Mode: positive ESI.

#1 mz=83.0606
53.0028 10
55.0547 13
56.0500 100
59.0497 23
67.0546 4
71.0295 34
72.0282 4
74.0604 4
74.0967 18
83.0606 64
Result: C4H7N2+; most likely C4H6N2 as [M+H]+. No structure assigned. Confidence 0.97. Retention time: 1.5 min.
Ranked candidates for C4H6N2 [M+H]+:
- Fomepizole, Cc1cn[nH]c1 (0.32)
- 4-methylimidazole, Cc1cnc[nH]1 (0.06)
- none of these (0.62)

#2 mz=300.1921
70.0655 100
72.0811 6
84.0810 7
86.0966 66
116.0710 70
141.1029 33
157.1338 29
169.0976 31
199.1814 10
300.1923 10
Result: C14H26N3O4+; most likely C14H25N3O4 as [M+H]+. No structure assigned. Class: Carboxylic acids and derivatives. Confidence 0.98. Retention time: 1.5 min.
Ranked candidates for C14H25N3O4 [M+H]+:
- Ala-Ile-Pro, CCC(C)C(NC(=O)C(C)N)C(=O)N1CCCC1C(=O)O (0.50)
- Ala-Leu-Pro, CC(C)CC(NC(=O)C(C)N)C(=O)N1CCCC1C(=O)O (0.04)
- Leu-Ala-Pro, CC(C)CC(N)C(=O)NC(C)C(=O)N1CCCC1C(=O)O (0.03)
- none of these (0.43)

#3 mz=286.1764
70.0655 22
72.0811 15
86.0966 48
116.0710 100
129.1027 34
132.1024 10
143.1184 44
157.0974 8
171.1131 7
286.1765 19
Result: Main product ions: 143.1184 C7H15N2O+, 129.1027 C6H13N2O+, 116.0710 C5H10NO2+, 86.0966 C5H12N+, 72.0811 C4H10N+, 70.0655 C4H8N+. Level 3: related to the [M+H]+ ion of Leucylproline, CC(C)CC(N)C(=O)N1CCCC1C(=O)O, with +C2H3NO (+57.0215 Da). That gives C13H23N3O4 ([M+H]+). Treat the relationship as a lead only. Retention time: 1.7 min.

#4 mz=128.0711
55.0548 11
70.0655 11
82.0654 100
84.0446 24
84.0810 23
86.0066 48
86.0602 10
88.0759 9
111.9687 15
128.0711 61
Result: Ion formula C6H10NO2+; adduct and structure open. Class: Carboxylic acids and derivatives. Confidence 1.00. Retention time: 2.0 min.
Ranked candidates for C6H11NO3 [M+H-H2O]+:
- Allysine, NC(CCCC=O)C(=O)O (0.07)
- 5-oxo-norleucine, CC(=O)CCC(N)C(=O)O (0.04)
- 4-amino-5-oxohexanoic acid, CC(=O)C(N)CCC(=O)O (0.04)
- none of these (0.85)

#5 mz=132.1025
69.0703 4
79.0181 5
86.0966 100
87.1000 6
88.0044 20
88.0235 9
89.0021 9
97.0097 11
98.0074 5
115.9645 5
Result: C6H14NO2+; most likely C6H13NO2 as [M+H]+. No structure assigned. Class: Carboxylic acids and derivatives. Confidence 0.98. Retention time: 2.4 min.
Ranked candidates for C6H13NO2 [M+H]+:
- Leucine, CC(C)CC(N)C(=O)O (0.13)
- Isoleucine, CCC(C)C(N)C(=O)O (0.06)
- Norleucine, CCCCC(N)C(=O)O (0.04)
- none of these (0.77)

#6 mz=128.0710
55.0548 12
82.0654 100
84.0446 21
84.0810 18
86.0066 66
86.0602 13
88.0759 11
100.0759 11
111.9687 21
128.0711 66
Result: Ion formula C6H10NO2+; adduct and structure open. Confidence 1.00. Retention time: 2.5 min.
Ranked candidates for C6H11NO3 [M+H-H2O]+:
- Allysine, NC(CCCC=O)C(=O)O (0.07)
- 5-oxo-norleucine, CC(=O)CCC(N)C(=O)O (0.04)
- 4-amino-5-oxohexanoic acid, CC(=O)C(N)CCC(=O)O (0.04)
- none of these (0.85)

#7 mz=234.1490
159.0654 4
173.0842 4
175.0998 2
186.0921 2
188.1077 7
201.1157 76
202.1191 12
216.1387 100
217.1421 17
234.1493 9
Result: Ion formula C14H20NO2+; adduct and structure open. Class: Indoles and derivatives. Confidence 1.00. Retention time: 2.5 min.

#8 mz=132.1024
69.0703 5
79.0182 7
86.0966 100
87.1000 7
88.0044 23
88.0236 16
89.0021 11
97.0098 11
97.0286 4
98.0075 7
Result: Peaks explained: 86.0966 C5H12N+, 69.0703 C5H9+. C6H14NO2+; most likely C6H13NO2 as [M+H]+. No structure assigned. Class: Carboxylic acids and derivatives. Confidence 0.97. Retention time: 2.6 min.
Ranked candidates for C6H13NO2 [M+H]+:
- Leucine, CC(C)CC(N)C(=O)O (0.13)
- Isoleucine, CCC(C)C(N)C(=O)O (0.06)
- Norleucine, CCCCC(N)C(=O)O (0.04)
- none of these (0.77)

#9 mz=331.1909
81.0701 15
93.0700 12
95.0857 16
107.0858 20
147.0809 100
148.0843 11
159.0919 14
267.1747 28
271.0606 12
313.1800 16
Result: Fragment formulas: 267.1747 C19H23O+, 147.0809 C10H11O+. The ion is best explained as C20H27O4+. Retention time: 3.0 min.

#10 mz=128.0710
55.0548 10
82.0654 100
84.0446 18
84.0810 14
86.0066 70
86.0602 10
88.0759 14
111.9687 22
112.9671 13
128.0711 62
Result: Ion formula C6H10NO2+; adduct and structure open. Confidence 1.00. Retention time: 3.1 min.
Ranked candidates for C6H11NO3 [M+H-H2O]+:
- Allysine, NC(CCCC=O)C(=O)O (0.07)
- 5-oxo-norleucine, CC(=O)CCC(N)C(=O)O (0.04)
- 4-amino-5-oxohexanoic acid, CC(=O)C(N)CCC(=O)O (0.04)
- none of these (0.85)

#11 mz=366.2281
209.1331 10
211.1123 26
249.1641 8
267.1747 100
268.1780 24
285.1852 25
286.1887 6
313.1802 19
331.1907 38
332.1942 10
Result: C20H32NO5+; most likely C20H28O5 as [M+NH4]+. No structure assigned. Class: Prenol lipids. Confidence 0.95. Retention time: 3.2 min.

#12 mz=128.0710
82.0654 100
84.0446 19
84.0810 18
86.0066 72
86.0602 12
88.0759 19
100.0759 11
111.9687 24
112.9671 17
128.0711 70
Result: Assigned ions: 86.0602 C4H8NO+, 84.0810 C5H10N+, 84.0446 C4H6NO+, 82.0654 C5H8N+. Ion formula C6H10NO2+; adduct and structure open. May be an in-source fragment. Confidence 1.00. Retention time: 3.3 min.

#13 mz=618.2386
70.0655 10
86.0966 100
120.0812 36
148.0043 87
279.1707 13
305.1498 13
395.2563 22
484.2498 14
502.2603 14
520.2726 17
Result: C26H45NNaO10S2+; most likely C26H45NO10S2 as [M+Na]+. No structure assigned. Class: Steroids and steroid derivatives. Confidence 0.95. Retention time: 3.3 min.
Ranked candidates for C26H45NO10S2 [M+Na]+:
- CC(CCC(=O)NCCS(=O)(=O)O)C1CCC2C3C(OS(=O)(=O)O)CC4CC(O)CCC4(C)C3CC(O)C12C (0.10)
- 3-Sulfocholyltaurine, CC(CCC(=O)NCCS(=O)(=O)O)C1CCC2C3C(O)CC4CC(OS(=O)(=O)O)CCC4(C)C3CC(O)C12C (0.09)
- CC(CCC(=O)NCCS(=O)(=O)O)C1CCC2C3C(OS(=O)(=O)O)C(O)C4CC(O)CCC4(C)C3CCC12C (0.06)
- none of these (0.75)

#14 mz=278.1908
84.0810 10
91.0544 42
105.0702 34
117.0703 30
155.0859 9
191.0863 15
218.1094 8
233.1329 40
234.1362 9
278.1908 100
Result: Peaks explained: 233.1329 C18H17+, 105.0702 C8H9+, 91.0544 C7H7+. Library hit: Amitriptyline; C20H23N; [M+H]+; CN(C)CCC=C1c2ccccc2CCc2ccccc21. Belongs to Dibenzocycloheptenes. Retention time: 3.7 min.

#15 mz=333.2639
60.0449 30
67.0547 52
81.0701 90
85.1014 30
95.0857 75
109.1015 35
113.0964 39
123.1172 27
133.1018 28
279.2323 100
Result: Assigned ions: 279.2323 C18H31O2+, 95.0857 C7H11+, 81.0701 C6H9+, 67.0547 C5H7+. C18H37O5+; most likely C18H36O5 as [M+H]+. No structure assigned. Class: Fatty Acyls. Confidence 0.98. Retention time: 3.9 min.
Ranked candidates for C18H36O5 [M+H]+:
- CCCCCC(O)C(O)CC(O)CCCCCCCCC(=O)O (in silico) (0.05)
- 9,10,13-trihydroxystearic acid, CCCCCC(O)CCC(O)C(O)CCCCCCCC(=O)O (0.04)
- 9,12,13-trihydroxyoctadecanoic acid, CCCCCC(O)C(O)CCC(O)CCCCCCCC(=O)O (in silico) (0.03)
- none of these (0.88)

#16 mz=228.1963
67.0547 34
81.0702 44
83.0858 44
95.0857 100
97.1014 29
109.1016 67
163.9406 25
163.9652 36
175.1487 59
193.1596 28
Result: Assigned ions: 175.1487 C13H19+, 109.1016 C8H13+, 95.0857 C7H11+, 83.0858 C6H11+, 81.0702 C6H9+, 67.0547 C5H7+. Ion formula C13H26NO2+; adduct and structure open. Confidence 1.00. Retention time: 3.9 min.

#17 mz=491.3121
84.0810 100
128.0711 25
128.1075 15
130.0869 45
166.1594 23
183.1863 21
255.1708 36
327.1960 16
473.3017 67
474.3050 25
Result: Peaks explained: 473.3017 C27H41N2O5+, 255.1708 C13H23N2O3+, 130.0869 C6H12NO2+, 84.0810 C5H10N+. Ion formula probably C27H43N2O6+. Confidence 0.77. Retention time: 4.0 min.

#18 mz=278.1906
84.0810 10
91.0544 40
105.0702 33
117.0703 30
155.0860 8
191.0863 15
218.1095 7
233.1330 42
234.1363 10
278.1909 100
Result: Fragments: 233.1330 C18H17+, 117.0703 C9H9+, 105.0702 C8H9+, 91.0544 C7H7+. Ion formula C20H24N+; adduct and structure open. Class: Dibenzocycloheptenes. Confidence 1.00. Retention time: 4.1 min.

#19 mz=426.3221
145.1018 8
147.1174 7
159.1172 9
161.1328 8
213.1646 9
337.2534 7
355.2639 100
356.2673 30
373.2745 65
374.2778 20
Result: [M+NH4]+, C24H40O5, CC(CCC(=O)O)C1CCC2C3C(O)CC4CC(O)CCC4(C)C3CC(O)C12C, cholic acid [level 2]. Belongs to Lipids and lipid-like molecules / Steroids and steroid derivatives. Retention time: 4.2 min.

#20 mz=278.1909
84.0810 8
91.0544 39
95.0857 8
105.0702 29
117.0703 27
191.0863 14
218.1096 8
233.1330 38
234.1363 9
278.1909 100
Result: Formula C20H23N, ion [M+H]+. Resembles Amitriptyline (CN(C)CCC=C1c2ccccc2CCc2ccccc21) but not peak for peak; possibly an isomer. Compound class: Dibenzocycloheptenes. Retention time: 4.4 min.

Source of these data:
Organism or sample type: Mus musculus
Instrument: Q-Exactive
Sample: material: feces
Study: assorted dataset
